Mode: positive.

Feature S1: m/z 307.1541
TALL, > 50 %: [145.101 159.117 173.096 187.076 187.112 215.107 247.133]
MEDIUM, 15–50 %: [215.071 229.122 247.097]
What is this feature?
Ion formula C17H23O5+; adduct and structure open. Retention 459 s.
Fragment ions: 145.101: C11H13+; 159.117: C12H15+; 173.096: C12H13O+; 187.076: C12H11O2+; 187.112: C13H15O+; 215.107: C14H15O2+ loss of C3H8O3; 229.122: C15H17O2+ loss of C2H6O3; 247.097: C14H15O4+ loss of C3H8O; 247.133: C15H19O3+ loss of C2H4O2

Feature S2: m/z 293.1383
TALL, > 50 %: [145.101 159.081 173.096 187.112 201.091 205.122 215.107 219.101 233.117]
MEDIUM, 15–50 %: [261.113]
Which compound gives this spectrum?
Ion formula C16H21O5+; adduct and structure open. Retention 445 s.
Fragment ions: 145.101: C11H13+; 159.081: C11H11O+; 173.096: C12H13O+; 187.112: C13H15O+; 201.091: C13H13O2+ loss of C3H8O3; 205.122: C13H17O2+ loss of C3H4O3; 215.107: C14H15O2+ loss of C2H6O3; 219.101: C13H15O3+ loss of C3H6O2; 233.117: C14H17O3+ loss of C2H4O2; 261.113: C15H17O4+ loss of CH4O

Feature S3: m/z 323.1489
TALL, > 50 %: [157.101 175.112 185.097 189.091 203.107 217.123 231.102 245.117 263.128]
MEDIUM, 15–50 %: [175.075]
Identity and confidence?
Ion C17H23O6+, likely [M+H]+ of C17H22O6; structure open. Retention 450 s.
Fragment ions: 157.101: C12H13+; 175.075: C11H11O2+; 175.112: C12H15O+; 185.097: C13H13O+; 189.091: C12H13O2+; 203.107: C13H15O2+; 217.123: C14H17O2+; 231.102: C14H15O3+ loss of C3H8O3; 245.117: C15H17O3+ loss of C2H6O3; 263.128: C15H19O4+ loss of C2H4O2

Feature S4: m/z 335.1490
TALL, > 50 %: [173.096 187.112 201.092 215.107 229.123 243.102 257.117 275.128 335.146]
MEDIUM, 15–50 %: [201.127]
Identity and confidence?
Not annotated. Retention 448 s.

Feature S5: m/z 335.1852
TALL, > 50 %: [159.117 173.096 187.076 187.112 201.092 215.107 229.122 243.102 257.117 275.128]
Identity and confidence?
Ion formula C19H27O5+; adduct and structure open. Retention 456 s.
Fragment ions: 159.117: C12H15+; 173.096: C12H13O+; 187.076: C12H11O2+; 187.112: C13H15O+; 201.092: C13H13O2+; 215.107: C14H15O2+; 229.122: C15H17O2+; 257.117: C16H17O3+ loss of C3H10O2; 275.128: C16H19O4+ loss of C3H8O

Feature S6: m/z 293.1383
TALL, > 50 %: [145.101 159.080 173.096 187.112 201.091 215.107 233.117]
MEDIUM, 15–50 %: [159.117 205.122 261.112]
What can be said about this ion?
Ion formula C16H21O5+; adduct and structure open. Retention 463 s.
Fragment ions: 145.101: C11H13+; 159.080: C11H11O+; 159.117: C12H15+; 173.096: C12H13O+; 187.112: C13H15O+; 201.091: C13H13O2+ loss of C3H8O3; 205.122: C13H17O2+ loss of C3H4O3; 215.107: C14H15O2+ loss of C2H6O3; 233.117: C14H17O3+ loss of C2H4O2; 261.112: C15H17O4+ loss of CH4O

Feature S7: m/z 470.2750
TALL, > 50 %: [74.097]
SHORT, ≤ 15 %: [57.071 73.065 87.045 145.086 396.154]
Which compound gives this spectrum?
Unassigned. Retention 467 s.

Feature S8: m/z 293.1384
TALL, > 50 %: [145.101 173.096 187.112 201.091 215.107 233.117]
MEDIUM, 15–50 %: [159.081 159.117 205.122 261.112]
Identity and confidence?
Ion formula C16H21O5+; adduct and structure open. Retention 457 s.
Fragment ions: 145.101: C11H13+; 159.081: C11H11O+; 159.117: C12H15+; 173.096: C12H13O+; 187.112: C13H15O+; 201.091: C13H13O2+ loss of C3H8O3; 205.122: C13H17O2+ loss of C3H4O3; 215.107: C14H15O2+ loss of C2H6O3; 233.117: C14H17O3+ loss of C2H4O2; 261.112: C15H17O4+ loss of CH4O

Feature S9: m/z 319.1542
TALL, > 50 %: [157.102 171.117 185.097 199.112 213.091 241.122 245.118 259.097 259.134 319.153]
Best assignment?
Ion formula C18H23O5+; adduct and structure open. Retention 442 s.
Fragment ions: 157.102: C12H13+; 171.117: C13H15+; 185.097: C13H13O+; 199.112: C14H15O+; 213.091: C14H13O2+; 241.122: C16H17O2+ loss of C2H6O3; 245.118: C15H17O3+ loss of C3H6O2; 259.097: C15H15O4+ loss of C3H8O; 259.134: C16H19O3+ loss of C2H4O2; 319.153: C18H23O5+ precursor

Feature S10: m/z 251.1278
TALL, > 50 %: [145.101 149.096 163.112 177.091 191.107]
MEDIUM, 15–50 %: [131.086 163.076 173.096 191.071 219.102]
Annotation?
Ion C14H19O4+, likely [M+H]+ of C14H18O4; structure open. Retention 442 s.
Fragment ions: 131.086: C10H11+; 145.101: C11H13+; 149.096: C10H13O+; 163.076: C10H11O2+ loss of C4H8O2; 163.112: C11H15O+ loss of C3H4O3; 173.096: C12H13O+ loss of C2H6O3; 177.091: C11H13O2+ loss of C3H6O2; 191.071: C11H11O3+ loss of C3H8O; 191.107: C12H15O2+ loss of C2H4O2; 219.102: C13H15O3+ loss of CH4O

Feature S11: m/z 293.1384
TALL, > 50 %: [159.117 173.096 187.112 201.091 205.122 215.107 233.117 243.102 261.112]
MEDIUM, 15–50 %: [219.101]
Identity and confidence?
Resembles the [M+H-2H2O]+ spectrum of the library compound (COC(=O)C1=CC(O)C23OOC1CC2(C)CCC3C(C)C, m/z 261.1485); the precursor differs by +O2. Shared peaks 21, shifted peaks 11. That gives C16H21O5+. The formula is firmer than the structure. Retention 469 s.
Fragment ions: 159.117: C12H15+; 173.096: C12H13O+; 187.112: C13H15O+; 205.122: C13H17O2+ loss of C3H4O3; 215.107: C14H15O2+ loss of C2H6O3; 219.101: C13H15O3+ loss of C3H6O2; 233.117: C14H17O3+ loss of C2H4O2; 243.102: C15H15O3+ loss of CH6O2; 261.112: C15H17O4+ loss of CH4O

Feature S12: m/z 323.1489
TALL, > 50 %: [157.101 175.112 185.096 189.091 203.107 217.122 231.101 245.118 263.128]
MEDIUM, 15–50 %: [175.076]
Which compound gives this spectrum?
Ion C17H23O6+, likely [M+H]+ of C17H22O6; structure open. Retention 458 s.
Fragment ions: 157.101: C12H13+; 175.076: C11H11O2+; 175.112: C12H15O+; 185.096: C13H13O+; 189.091: C12H13O2+; 203.107: C13H15O2+; 217.122: C14H17O2+; 231.101: C14H15O3+ loss of C3H8O3; 245.118: C15H17O3+ loss of C2H6O3; 263.128: C15H19O4+ loss of C2H4O2

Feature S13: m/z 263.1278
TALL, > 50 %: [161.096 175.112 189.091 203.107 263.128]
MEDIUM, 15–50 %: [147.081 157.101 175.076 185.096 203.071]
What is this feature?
Ion formula C15H19O4+; adduct and structure open. Retention 451 s.
Fragment ions: 147.081: C10H11O+; 157.101: C12H13+; 161.096: C11H13O+; 175.076: C11H11O2+ loss of C4H8O2; 175.112: C12H15O+ loss of C3H4O3; 185.096: C13H13O+ loss of C2H6O3; 189.091: C12H13O2+ loss of C3H6O2; 203.071: C12H11O3+ loss of C3H8O; 203.107: C13H15O2+ loss of C2H4O2; 263.128: C15H19O4+ precursor

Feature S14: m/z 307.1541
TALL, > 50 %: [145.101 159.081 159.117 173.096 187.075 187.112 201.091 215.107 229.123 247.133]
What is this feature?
Ion formula C17H23O5+; adduct and structure open. Retention 453 s.
Fragment ions: 145.101: C11H13+; 159.081: C11H11O+; 159.117: C12H15+; 173.096: C12H13O+; 187.075: C12H11O2+; 187.112: C13H15O+; 201.091: C13H13O2+; 215.107: C14H15O2+ loss of C3H8O3; 229.123: C15H17O2+ loss of C2H6O3; 247.133: C15H19O3+ loss of C2H4O2

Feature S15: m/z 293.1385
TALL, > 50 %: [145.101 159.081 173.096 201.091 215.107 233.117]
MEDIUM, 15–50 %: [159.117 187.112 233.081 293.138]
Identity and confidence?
Ion formula C16H21O5+; adduct and structure open. Retention 451 s.
Fragment ions: 145.101: C11H13+; 159.081: C11H11O+; 159.117: C12H15+; 173.096: C12H13O+; 187.112: C13H15O+; 201.091: C13H13O2+ loss of C3H8O3; 215.107: C14H15O2+ loss of C2H6O3; 233.081: C13H13O4+ loss of C3H8O; 233.117: C14H17O3+ loss of C2H4O2; 293.138: C16H21O5+ precursor

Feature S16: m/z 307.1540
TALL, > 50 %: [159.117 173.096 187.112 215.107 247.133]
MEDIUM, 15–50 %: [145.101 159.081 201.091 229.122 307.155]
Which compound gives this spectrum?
Ion formula C17H23O5+; adduct and structure open. Retention 465 s.
Fragment ions: 145.101: C11H13+; 159.081: C11H11O+; 159.117: C12H15+; 173.096: C12H13O+; 187.112: C13H15O+; 201.091: C13H13O2+; 215.107: C14H15O2+ loss of C3H8O3; 229.122: C15H17O2+ loss of C2H6O3; 247.133: C15H19O3+ loss of C2H4O2; 307.155: C17H23O5+ precursor

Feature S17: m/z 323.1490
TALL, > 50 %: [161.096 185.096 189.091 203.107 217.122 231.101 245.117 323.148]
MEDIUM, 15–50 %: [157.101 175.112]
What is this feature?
Ion C17H23O6+, likely [M+H]+ of C17H22O6; structure open. Retention 444 s.
Fragment ions: 157.101: C12H13+; 161.096: C11H13O+; 175.112: C12H15O+; 185.096: C13H13O+; 189.091: C12H13O2+; 203.107: C13H15O2+; 217.122: C14H17O2+; 231.101: C14H15O3+ loss of C3H8O3; 245.117: C15H17O3+ loss of C2H6O3; 323.148: C17H23O6+ precursor

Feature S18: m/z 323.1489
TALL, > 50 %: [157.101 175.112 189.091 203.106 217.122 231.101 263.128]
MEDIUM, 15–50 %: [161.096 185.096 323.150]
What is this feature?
Ion C17H23O6+, likely [M+H]+ of C17H22O6; structure open. Retention 468 s.
Fragment ions: 157.101: C12H13+; 161.096: C11H13O+; 175.112: C12H15O+; 185.096: C13H13O+; 189.091: C12H13O2+; 203.106: C13H15O2+; 217.122: C14H17O2+; 231.101: C14H15O3+ loss of C3H8O3; 263.128: C15H19O4+ loss of C2H4O2; 323.150: C17H23O6+ precursor

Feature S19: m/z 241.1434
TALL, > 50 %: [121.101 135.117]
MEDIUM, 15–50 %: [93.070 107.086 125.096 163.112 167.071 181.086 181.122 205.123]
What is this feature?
Ion C13H21O4+, likely [M+H]+ of C13H20O4; structure open. Retention 453 s.
Fragment ions: 93.070: C7H9+; 107.086: C8H11+; 121.101: C9H13+; 125.096: C8H13O+; 135.117: C10H15+; 163.112: C11H15O+ loss of C2H6O3; 167.071: C9H11O3+ loss of C4H10O; 181.086: C10H13O3+ loss of C3H8O; 181.122: C11H17O2+ loss of C2H4O2; 205.123: C13H17O2+ loss of 2 H2O

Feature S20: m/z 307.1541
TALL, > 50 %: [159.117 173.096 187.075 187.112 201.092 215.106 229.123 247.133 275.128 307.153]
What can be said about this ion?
Ion formula C17H23O5+; adduct and structure open. Retention 446 s.
Fragment ions: 159.117: C12H15+; 173.096: C12H13O+; 187.075: C12H11O2+; 187.112: C13H15O+; 201.092: C13H13O2+; 215.106: C14H15O2+ loss of C3H8O3; 229.123: C15H17O2+ loss of C2H6O3; 247.133: C15H19O3+ loss of C2H4O2; 275.128: C16H19O4+ loss of CH4O; 307.153: C17H23O5+ precursor

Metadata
Source given for the study: environmental samples
Instrument: Q Exactive HF
Preparation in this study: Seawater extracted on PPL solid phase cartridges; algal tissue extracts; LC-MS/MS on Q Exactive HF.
Extract: PPL solid phase extraction
Setting: kelp forest site 1
Water position: Mid_water
Material: seawater dissolved organic matter
Title: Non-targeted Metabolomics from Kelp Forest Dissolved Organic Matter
